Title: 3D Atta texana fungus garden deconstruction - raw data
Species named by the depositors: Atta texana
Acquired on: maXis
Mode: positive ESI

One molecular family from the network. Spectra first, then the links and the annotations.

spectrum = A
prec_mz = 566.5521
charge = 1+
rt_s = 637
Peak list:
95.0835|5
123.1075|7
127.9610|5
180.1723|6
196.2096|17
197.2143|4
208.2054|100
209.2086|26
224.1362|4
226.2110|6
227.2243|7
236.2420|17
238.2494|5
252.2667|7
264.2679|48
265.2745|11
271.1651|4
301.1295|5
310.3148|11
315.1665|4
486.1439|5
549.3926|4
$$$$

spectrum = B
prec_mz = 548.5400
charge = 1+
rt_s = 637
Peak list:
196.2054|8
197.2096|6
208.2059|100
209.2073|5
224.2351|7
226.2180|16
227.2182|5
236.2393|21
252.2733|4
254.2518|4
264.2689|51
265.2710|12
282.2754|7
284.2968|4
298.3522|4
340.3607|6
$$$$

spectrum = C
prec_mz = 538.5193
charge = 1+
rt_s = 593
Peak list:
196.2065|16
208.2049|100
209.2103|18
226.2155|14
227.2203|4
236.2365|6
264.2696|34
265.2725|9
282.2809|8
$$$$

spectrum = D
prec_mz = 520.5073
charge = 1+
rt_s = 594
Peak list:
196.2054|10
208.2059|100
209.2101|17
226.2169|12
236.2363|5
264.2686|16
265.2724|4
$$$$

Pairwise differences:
A - C: 28.0328 (+C2H4)
C - D: 18.0120 (+H2O)
B - D: 28.0327 (+C2H4)

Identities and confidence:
A: Level 3: Cer 36:1;O2 | C36H71NO3 | [M+H]+.
C: Cer 34:1;O2, C34H67NO3, [M+H]+; ceramide by its class-specific fragments.
D: Assigned ions: 264.2686 C18H34N+, 226.2169 C14H28NO+, 208.2059 C14H26N+. The ion is C34H66NO2+. Likely class: Sphingolipids.
B: ceramide; Cer 36:1;O2; C36H71NO3; [M+H-H2O]+.
